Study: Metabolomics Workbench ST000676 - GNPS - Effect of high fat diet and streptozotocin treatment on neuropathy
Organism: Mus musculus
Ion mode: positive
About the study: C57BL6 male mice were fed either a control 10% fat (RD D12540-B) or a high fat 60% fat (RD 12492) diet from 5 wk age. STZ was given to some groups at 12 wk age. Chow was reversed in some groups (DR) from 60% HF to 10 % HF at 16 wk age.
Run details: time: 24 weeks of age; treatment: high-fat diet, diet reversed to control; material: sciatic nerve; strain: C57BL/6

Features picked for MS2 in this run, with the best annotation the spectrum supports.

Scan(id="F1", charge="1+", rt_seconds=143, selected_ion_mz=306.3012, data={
    57.0734: 4,
    71.0865: 2,
    89.0606: 29,
    107.0706: (100, "C4H11O3+"),
    113.0581: 2,
    219.1764: 4,
    271.1106: 3,
    289.2079: 4,
    289.2732: (83, "C17H37O3+"),
    306.2991: (53, "precursor")
})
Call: Likely formula C17H36O3 ([M+NH4]+, ion C17H40NO3+). Class: Organooxygen compounds.
Candidates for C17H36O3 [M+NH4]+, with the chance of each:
2-(2-tridecoxyethoxy)ethanol, CCCCCCCCCCCCCOCCOCCO, p=0.44
2-[2-(11-methyldodecoxy)ethoxy]ethanol, CC(C)CCCCCCCCCCOCCOCCO, p=0.03
none of these, p=0.53

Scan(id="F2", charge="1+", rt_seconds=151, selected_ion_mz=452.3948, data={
    89.0601: 14,
    133.0851: 24,
    151.0962: 3,
    177.1107: 7,
    195.1223: 3,
    239.1481: (100, "C10H23O6+"),
    280.2992: 7,
    298.3116: 4,
    434.3051: 4,
    435.3683: (48, "C24H51O6+"),
    452.3941: (86, "precursor")
})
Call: Likely formula C24H50O6 ([M+NH4]+, ion C24H54NO6+). Class: Organooxygen compounds.
Candidates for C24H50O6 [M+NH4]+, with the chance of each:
CCCCCCCCCCCCCCOCCOCCOCCOCCOCCO, p=0.43
CCCCCCCCCCCCC(C)OCCOCCOCCOCCOCCO (in silico), p=0.05
none of these, p=0.52

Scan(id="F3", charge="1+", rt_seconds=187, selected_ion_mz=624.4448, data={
    88.1117: 1,
    165.0899: (22, "C10H13O2+"),
    193.1514: 2,
    193.1630: 2,
    329.0257: 2,
    431.3886: (62, "C29H51O2+"),
    443.2086: 2,
    504.2744: 3,
    564.2318: 6,
    564.2896: 4,
    564.3414: 1,
    607.4077: 9,
    607.4394: 6,
    624.4420: (100, "precursor")
})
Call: Likely formula C35H58O8 ([M+NH4]+, ion C35H62NO8+). Class: Prenol lipids.
Candidates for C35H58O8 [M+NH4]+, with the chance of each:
Cc1c(C)c2c(c(C)c1OC1OC(C(=O)O)C(O)C(O)C1O)CCC(C)(CCCC(C)CCCC(C)CCCC(C)C)O2 (in silico), p=0.23
none of these, p=0.77

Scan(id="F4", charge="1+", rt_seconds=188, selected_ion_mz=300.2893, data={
    57.0712: 3,
    69.0707: 4,
    121.1010: (5, "C9H13+"),
    135.1160: (5, "C10H15+"),
    149.1320: (7, "C11H17+"),
    177.1637: 4,
    181.1592: 4,
    239.9963: 4,
    247.2400: (24, "C18H31+"),
    265.1826: 4,
    265.2486: 38,
    283.1768: 9,
    283.2621: (100, "C18H35O2+"),
    300.2883: (17, "precursor")
})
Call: Composition C18H38NO2+; not identified further.

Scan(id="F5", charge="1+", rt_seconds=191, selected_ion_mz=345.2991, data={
    57.0722: 4,
    71.0864: 3,
    85.1011: 2,
    95.0858: 3,
    97.1012: 2,
    109.1016: 2,
    123.1155: 2,
    235.2406: 3,
    253.2518: (26, "C17H33O+"),
    271.2610: (6, "C17H35O2+"),
    327.2891: (100, "C20H39O3+"),
    328.0802: 3,
    345.2992: (39, "precursor")
})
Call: Composition C20H41O4+; not identified further. Class: Glycerolipids.

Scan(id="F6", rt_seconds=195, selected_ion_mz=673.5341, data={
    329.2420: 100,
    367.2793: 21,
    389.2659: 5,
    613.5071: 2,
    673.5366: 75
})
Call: Unknown.

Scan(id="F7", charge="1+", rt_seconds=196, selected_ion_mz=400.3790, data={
    311.2944: (51, "C20H39O2+"),
    340.3579: (12, "C22H46NO+"),
    341.2734: 1,
    400.3773: (100, "precursor")
})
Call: Composition C24H50NO3+; not identified further.

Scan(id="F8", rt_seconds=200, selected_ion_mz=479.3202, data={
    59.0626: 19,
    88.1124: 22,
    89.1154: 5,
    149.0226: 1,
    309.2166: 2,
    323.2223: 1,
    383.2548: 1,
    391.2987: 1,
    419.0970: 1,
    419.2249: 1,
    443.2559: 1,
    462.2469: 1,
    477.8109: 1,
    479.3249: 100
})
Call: No annotation.

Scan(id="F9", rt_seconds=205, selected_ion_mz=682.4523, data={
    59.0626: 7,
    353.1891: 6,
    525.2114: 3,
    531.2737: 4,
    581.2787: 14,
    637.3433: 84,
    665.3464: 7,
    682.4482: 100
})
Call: Not annotated.

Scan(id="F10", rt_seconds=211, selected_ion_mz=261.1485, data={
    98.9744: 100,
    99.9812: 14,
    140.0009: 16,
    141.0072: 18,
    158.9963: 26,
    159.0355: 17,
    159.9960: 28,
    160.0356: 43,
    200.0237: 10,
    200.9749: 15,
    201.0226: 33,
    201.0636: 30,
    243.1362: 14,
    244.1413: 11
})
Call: Unassigned.

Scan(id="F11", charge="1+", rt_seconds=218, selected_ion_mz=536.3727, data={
    281.0484: 1,
    321.3137: 1,
    364.3560: (3, "C24H46NO+"),
    395.3521: (36, "C25H47O3+"),
    441.1284: 1,
    475.3217: 2,
    518.3638: 13,
    536.3683: (100, "precursor")
})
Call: Composition C27H55NO7P+; not identified further. Class: Glycerophospholipids.

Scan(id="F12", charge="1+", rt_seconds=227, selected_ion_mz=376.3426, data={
    57.0735: 2,
    71.0859: 2,
    81.0708: 2,
    95.0855: 3,
    97.1002: 3,
    109.1018: 2,
    256.9623: 10,
    267.2666: (19, "C18H35O+"),
    285.2775: (6, "C18H37O2+"),
    341.2282: 4,
    341.3035: (100, "C21H41O3+"),
    359.3145: (64, "C21H43O4+"),
    376.3384: (21, "precursor")
})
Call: Likely formula C21H42O4 ([M+NH4]+, ion C21H46NO4+). Class: Glycerolipids.

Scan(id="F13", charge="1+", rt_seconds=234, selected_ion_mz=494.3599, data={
    102.1284: (1, "C6H16N+"),
    103.1294: 1,
    155.0107: 1,
    322.3462: (24, "C22H44N+"),
    340.3585: (11, "C22H46NO+"),
    420.3253: (2, "C22H47NO4P+"),
    451.3174: 1,
    476.2324: 2,
    476.3521: (10, "C25H51NO5P+"),
    492.8021: 1,
    494.3611: (100, "precursor")
})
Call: Lipid LPE O-20:1 (C25H52NO6P, [M+H]+); chains and positions are not fixed.

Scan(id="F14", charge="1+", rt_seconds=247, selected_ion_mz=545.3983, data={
    149.0713: (7, "C8H9N2O+"),
    261.1293: 4,
    267.2656: 3,
    296.2890: 2,
    338.3042: (16, "C21H40NO2+"),
    415.3364: 100,
    527.3865: (52, "C29H55N2O4S+"),
    545.3962: (47, "precursor")
})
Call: Likely formula C29H56N2O5S ([M+H]+, ion C29H57N2O5S+). Class: Fatty Acyls.
Candidates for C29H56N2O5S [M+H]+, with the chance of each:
CCCCCCCCCCCCCCCCCC(=O)SCCNC(=O)CCNC(=O)C(O)C(C)(C)CO (in silico), p=0.17
none of these, p=0.83

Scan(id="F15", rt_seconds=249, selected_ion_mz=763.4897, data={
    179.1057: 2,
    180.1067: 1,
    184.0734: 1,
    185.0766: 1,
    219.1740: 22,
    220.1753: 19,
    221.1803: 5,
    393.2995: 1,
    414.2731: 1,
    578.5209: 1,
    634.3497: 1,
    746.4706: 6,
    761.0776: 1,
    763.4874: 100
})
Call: Not annotated.

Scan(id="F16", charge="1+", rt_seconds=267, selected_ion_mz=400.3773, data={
    85.0303: 1,
    88.1117: (12, "C5H14N+"),
    98.0971: (2, "C6H12N+"),
    116.1057: (6, "C6H14NO+"),
    274.1924: 1,
    311.2939: (2, "C20H39O2+"),
    318.1131: 1,
    325.3095: (7, "C21H41O2+"),
    340.3451: 1,
    351.3191: 1,
    383.3079: 1,
    383.3499: (3, "C24H47O3+"),
    383.3674: 2,
    400.3766: (100, "precursor")
})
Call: Likely formula C24H49NO3 ([M+H]+, ion C24H50NO3+). Class: Fatty Acyls.
Candidates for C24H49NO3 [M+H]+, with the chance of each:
N,N-bis(2-hydroxypropyl)octadecanamide, CCCCCCCCCCCCCCCCCC(=O)N(CC(C)O)CC(C)O, p=0.06
N,N-bis(3-hydroxypropyl)octadecanamide, CCCCCCCCCCCCCCCCCC(=O)N(CCCO)CCCO, p=0.04
none of these, p=0.90

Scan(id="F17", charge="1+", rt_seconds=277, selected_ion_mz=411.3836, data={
    57.0711: 1,
    67.0547: (5, "C5H7+"),
    81.0704: 2,
    85.1026: 2,
    109.1005: (52, "C8H13+"),
    127.1109: (10, "C8H15O+"),
    267.2678: (3, "C18H35O+"),
    285.2822: 2,
    351.2496: 1,
    393.3680: 15,
    411.3805: (100, "precursor")
})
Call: Composition C26H51O3+; not identified further. Class: Fatty Acyls.

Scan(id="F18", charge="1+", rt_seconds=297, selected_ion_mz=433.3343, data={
    71.0862: (7, "C5H11+"),
    85.1004: (11, "C6H13+"),
    127.1485: (5, "C9H19+"),
    149.0220: (38, "C8H5O3+"),
    275.1631: (5, "C17H23O3+"),
    289.1754: 5,
    293.1733: (6, "C17H25O4+"),
    307.1901: (7, "C18H27O4+"),
    345.3016: (8, "C20H41O4+"),
    359.3151: 10,
    416.2156: 14,
    416.2566: 5,
    416.3750: 16,
    433.3321: (100, "precursor")
})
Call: Likely formula C27H44O4 ([M+H]+, ion C27H45O4+). Class: Benzene and substituted derivatives.
Candidates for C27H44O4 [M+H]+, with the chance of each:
2-O-decyl 1-O-nonyl benzene-1,2-dicarboxylate, CCCCCCCCCCOC(=O)c1ccccc1C(=O)OCCCCCCCCC, p=0.14
none of these, p=0.86

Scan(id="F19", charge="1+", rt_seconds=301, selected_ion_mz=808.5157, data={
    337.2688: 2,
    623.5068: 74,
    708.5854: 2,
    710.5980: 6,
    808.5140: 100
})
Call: Level 3: PS 38:6 | C44H74NO10P | [M+H]+.

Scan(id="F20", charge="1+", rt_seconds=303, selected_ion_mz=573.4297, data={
    149.0767: 4,
    261.1293: (5, "C16H21OS+"),
    324.3162: 3,
    366.3362: (25, "C23H44NO2+"),
    367.3409: 2,
    440.3958: 2,
    443.3650: 100,
    555.4197: (51, "C31H59N2O4S+"),
    573.4339: (44, "precursor")
})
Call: Likely formula C31H60N2O5S ([M+H]+, ion C31H61N2O5S+). Class: Fatty Acyls.
Candidates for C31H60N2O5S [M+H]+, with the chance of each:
CCCCCCCCCCCCCCCCCCCC(=O)SCCNC(=O)CCNC(=O)C(O)C(C)(C)CO (in silico), p=0.21
none of these, p=0.79
